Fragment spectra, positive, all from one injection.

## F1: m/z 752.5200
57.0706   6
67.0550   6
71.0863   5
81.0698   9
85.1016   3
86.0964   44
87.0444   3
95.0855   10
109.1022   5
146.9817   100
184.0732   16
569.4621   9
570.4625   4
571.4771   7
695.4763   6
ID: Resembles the [M+Na]+ spectrum of PC 34:1 (m/z 782.5670); the precursor differs by -C2H6. So [M+Na]+ of C40H76NO8P. The link is tentative. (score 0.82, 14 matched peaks). Eluted at 27 s.
Annotated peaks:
m/z 67.0550 C5H7+
m/z 71.0863 C5H11+
m/z 81.0698 C6H9+
m/z 86.0964 C5H12N+
m/z 95.0855 C7H11+
m/z 109.1022 C8H13+
m/z 146.9817 C2H5NaO4P+

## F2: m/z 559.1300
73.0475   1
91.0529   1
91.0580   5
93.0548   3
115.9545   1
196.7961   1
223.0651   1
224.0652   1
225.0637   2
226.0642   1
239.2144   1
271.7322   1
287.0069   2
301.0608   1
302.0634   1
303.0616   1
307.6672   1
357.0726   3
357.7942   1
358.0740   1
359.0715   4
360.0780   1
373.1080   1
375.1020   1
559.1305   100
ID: No confident match or formula. Eluted at 27 s.

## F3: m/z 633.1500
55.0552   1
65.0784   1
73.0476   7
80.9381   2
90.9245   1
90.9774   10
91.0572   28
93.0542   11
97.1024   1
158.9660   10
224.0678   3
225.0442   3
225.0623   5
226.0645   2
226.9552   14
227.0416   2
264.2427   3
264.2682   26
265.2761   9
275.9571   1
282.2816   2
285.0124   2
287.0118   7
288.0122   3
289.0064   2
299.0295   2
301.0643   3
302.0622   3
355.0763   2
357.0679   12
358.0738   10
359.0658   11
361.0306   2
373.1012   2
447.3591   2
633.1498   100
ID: No confident match or formula. Eluted at 30 s.

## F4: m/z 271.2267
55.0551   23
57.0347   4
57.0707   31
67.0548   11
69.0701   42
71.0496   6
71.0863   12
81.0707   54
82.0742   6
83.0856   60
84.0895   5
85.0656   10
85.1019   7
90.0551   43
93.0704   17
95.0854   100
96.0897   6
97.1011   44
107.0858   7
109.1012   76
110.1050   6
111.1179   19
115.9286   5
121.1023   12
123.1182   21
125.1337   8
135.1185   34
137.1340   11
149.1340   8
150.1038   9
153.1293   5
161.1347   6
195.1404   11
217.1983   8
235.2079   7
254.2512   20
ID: Ion formula C16H31O3+; adduct and structure open. Eluted at 306 s.
Annotated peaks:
m/z 55.0551 C4H7+
m/z 57.0347 C3H5O+
m/z 57.0707 C4H9+
m/z 67.0548 C5H7+
m/z 69.0701 C5H9+
m/z 71.0496 C4H7O+
m/z 71.0863 C5H11+
m/z 81.0707 C6H9+ loss of C10H22O3
m/z 83.0856 C6H11+ loss of C10H20O3
m/z 85.0656 C5H9O+ loss of C11H22O2
m/z 85.1019 C6H13+ loss of C10H18O3
m/z 93.0704 C7H9+ loss of C9H22O3
m/z 95.0854 C7H11+ loss of C9H20O3
m/z 97.1011 C7H13+ loss of C9H18O3
m/z 107.0858 C8H11+ loss of C8H20O3
m/z 109.1012 C8H13+ loss of C8H18O3
m/z 111.1179 C8H15+ loss of C8H16O3
m/z 121.1023 C9H13+ loss of C7H18O3
m/z 123.1182 C9H15+ loss of C7H16O3
m/z 125.1337 C9H17+ loss of C7H14O3
m/z 135.1185 C10H15+ loss of C6H16O3
m/z 137.1340 C10H17+ loss of C6H14O3
m/z 149.1340 C11H17+ loss of C5H14O3
m/z 153.1293 C10H17O+ loss of C6H14O2
m/z 235.2079 C16H27O+ loss of 2 H2O

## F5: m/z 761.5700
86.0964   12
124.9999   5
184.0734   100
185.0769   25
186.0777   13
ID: Not annotated. Eluted at 325 s.

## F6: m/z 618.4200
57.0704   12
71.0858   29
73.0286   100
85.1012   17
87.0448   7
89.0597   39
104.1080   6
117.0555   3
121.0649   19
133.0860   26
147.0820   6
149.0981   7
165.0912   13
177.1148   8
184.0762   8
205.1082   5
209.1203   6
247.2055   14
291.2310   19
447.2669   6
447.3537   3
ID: Ion formula probably C32H60NO10+. Eluted at 329 s.
Annotated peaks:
m/z 57.0704 C4H9+
m/z 71.0858 C5H11+
m/z 73.0286 C3H5O2+
m/z 85.1012 C6H13+
m/z 87.0448 C4H7O2+
m/z 89.0597 C4H9O2+
m/z 121.0649 C8H9O+
m/z 133.0860 C6H13O3+
m/z 147.0820 C10H11O+
m/z 149.0981 C10H13O+
m/z 165.0912 C10H13O2+
m/z 184.0762 C12H10NO+
m/z 205.1082 C9H17O5+
m/z 247.2055 C17H27O+
m/z 291.2310 C19H31O2+

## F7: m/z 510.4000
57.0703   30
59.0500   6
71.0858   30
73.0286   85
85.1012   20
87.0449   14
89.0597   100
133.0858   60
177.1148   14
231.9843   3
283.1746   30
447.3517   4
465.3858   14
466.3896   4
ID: C26H56NO8+; most likely C26H52O8 as [M+NH4]+. No structure assigned. Class: Carboxylic acids and derivatives. Eluted at 339 s.
Annotated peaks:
m/z 57.0703 C4H9+
m/z 59.0500 C3H7O+
m/z 71.0858 C5H11+
m/z 73.0286 C3H5O2+
m/z 85.1012 C6H13+
m/z 87.0449 C4H7O2+
m/z 89.0597 C4H9O2+
m/z 133.0858 C6H13O3+
m/z 283.1746 C12H27O7+
Candidates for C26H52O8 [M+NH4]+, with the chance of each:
CCCCCCCCCCCCCOCCOCCOCCOCCOCCOCCOC=O (in silico) 0.05
CCCCCCCCCCCCCC(=O)OCCOCCOCCOCCOCCOCCO 0.05
none of these 0.90

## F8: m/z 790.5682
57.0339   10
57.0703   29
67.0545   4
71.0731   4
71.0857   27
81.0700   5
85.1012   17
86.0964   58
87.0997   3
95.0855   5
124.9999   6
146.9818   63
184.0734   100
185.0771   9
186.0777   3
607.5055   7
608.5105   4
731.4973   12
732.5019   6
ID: Ion formula C44H82NNaO7P+; adduct and structure open. Class: Glycerophospholipids. Eluted at 341 s.
Annotated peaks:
m/z 57.0339 C3H5O+
m/z 57.0703 C4H9+
m/z 67.0545 C5H7+
m/z 71.0857 C5H11+
m/z 81.0700 C6H9+
m/z 85.1012 C6H13+
m/z 86.0964 C5H12N+
m/z 95.0855 C7H11+
m/z 146.9818 C2H5NaO4P+
m/z 731.4973 C41H73NaO7P+ loss of C3H9N
m/z 732.5019 C40H72NNaO7P+ loss of C4H10

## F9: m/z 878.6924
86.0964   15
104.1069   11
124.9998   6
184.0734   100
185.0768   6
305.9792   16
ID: [M+H]+ of PC O-44:5, C52H96NO7P. Eluted at 343 s.
Annotated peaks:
m/z 86.0964 C5H12N+
m/z 104.1069 C5H14NO+
m/z 124.9998 C2H6O4P+
m/z 184.0734 C5H15NO4P+

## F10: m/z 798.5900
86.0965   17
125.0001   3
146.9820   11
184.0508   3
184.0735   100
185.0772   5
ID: C45H85NO8P+; most likely C45H84NO8P as [M+H]+. No structure assigned. Class: Glycerophospholipids. Eluted at 372 s.
Annotated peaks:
m/z 86.0965 C5H12N+
m/z 184.0735 C5H15NO4P+

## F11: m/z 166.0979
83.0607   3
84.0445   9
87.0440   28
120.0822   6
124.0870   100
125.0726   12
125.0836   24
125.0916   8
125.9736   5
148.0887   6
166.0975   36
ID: C8H12N3O+; most likely C8H11N3O as [M+H]+. No structure assigned. Eluted at 386 s.
Annotated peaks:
m/z 84.0445 C4H6NO+ loss of C4H6N2
m/z 124.0870 C6H10N3+ loss of C2H2O
m/z 125.0726 C6H9N2O+ loss of C2H3N
m/z 148.0887 C8H10N3+ loss of H2O
m/z 166.0975 C8H12N3O+ precursor
Candidates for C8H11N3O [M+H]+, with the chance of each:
N-(2,5-dimethylpyrimidin-4-yl)acetamide, CC(=O)Nc1nc(C)ncc1C (in silico) 0.07
N-(4,6-dimethylpyrimidin-2-yl)acetamide, CC(=O)Nc1nc(C)cc(C)n1 0.05
none of these 0.88

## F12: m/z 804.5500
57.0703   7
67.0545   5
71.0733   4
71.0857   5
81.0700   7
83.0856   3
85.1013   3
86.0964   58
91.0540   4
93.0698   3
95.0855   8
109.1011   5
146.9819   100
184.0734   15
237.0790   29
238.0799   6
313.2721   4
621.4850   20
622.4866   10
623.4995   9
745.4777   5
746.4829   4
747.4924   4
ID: C44H80NNaO8P+; most likely C44H80NO8P as [M+Na]+. No structure assigned. Class: Glycerophospholipids. Eluted at 388 s.
Annotated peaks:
m/z 57.0703 C4H9+
m/z 67.0545 C5H7+
m/z 71.0857 C5H11+
m/z 81.0700 C6H9+
m/z 86.0964 C5H12N+
m/z 95.0855 C7H11+
m/z 109.1011 C8H13+
m/z 146.9819 C2H5NaO4P+
m/z 313.2721 C19H37O3+
m/z 745.4777 C41H71NaO8P+ loss of C3H9N

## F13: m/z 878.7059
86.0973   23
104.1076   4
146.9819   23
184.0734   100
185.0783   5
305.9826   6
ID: [M+H]+ of PC O-44:5, C52H96NO7P. Eluted at 389 s.
Annotated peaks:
m/z 86.0973 C5H12N+
m/z 184.0734 C5H15NO4P+

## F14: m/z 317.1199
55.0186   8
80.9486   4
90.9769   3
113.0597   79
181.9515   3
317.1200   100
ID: Ion formula C12H22NaO8+; adduct and structure open. Class: Carboxylic acids and derivatives. Another ion of the same compound would help confirm this. Eluted at 394 s.
Annotated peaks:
m/z 55.0186 C3H3O+
m/z 113.0597 C6H9O2+
m/z 317.1200 C12H22NaO8+ precursor

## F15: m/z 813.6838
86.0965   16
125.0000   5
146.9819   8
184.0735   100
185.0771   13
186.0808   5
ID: [M+H]+ of SM 42:2;O2, C47H93N2O6P. Eluted at 394 s.
Annotated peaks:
m/z 86.0965 C5H12N+
m/z 184.0735 C5H15NO4P+

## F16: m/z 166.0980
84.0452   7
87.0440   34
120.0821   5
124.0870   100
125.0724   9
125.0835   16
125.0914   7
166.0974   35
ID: C8H12N3O+; most likely C8H11N3O as [M+H]+. No structure assigned. Eluted at 413 s.
Annotated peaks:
m/z 84.0452 C4H6NO+ loss of C4H6N2
m/z 124.0870 C6H10N3+ loss of C2H2O
m/z 125.0724 C6H9N2O+ loss of C2H3N
m/z 166.0974 C8H12N3O+ precursor
Candidates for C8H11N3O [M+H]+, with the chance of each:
N-(2,5-dimethylpyrimidin-4-yl)acetamide, CC(=O)Nc1nc(C)ncc1C (in silico) 0.07
N-(4,6-dimethylpyrimidin-2-yl)acetamide, CC(=O)Nc1nc(C)cc(C)n1 0.05
none of these 0.88

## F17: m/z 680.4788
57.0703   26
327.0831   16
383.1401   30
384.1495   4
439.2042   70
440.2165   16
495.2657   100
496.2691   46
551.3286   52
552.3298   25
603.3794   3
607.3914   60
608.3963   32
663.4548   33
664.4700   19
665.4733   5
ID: Ion formula C42H67NO4P+; adduct and structure open. Class: Organic phosphoric acids and derivatives. Eluted at 434 s.
Annotated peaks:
m/z 57.0703 C4H9+
m/z 383.1401 C22H24O4P+
m/z 439.2042 C26H32O4P+
m/z 495.2657 C30H40O4P+ loss of C12H27N
m/z 551.3286 C34H48O4P+ loss of C8H19N
m/z 607.3914 C38H56O4P+ loss of C4H11N
m/z 663.4548 C42H64O4P+ loss of NH3

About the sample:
Instrument: Q Exactive
Preparation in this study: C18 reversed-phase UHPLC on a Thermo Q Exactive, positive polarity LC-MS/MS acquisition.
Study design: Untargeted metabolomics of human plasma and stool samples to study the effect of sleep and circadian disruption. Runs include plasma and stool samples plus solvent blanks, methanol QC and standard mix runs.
Method: C18 RP-UHPLC, positive mode, Q Exactive
Run type: pooled QC
Study: ONR HumanStudy
Keywords: Sleep
MassIVE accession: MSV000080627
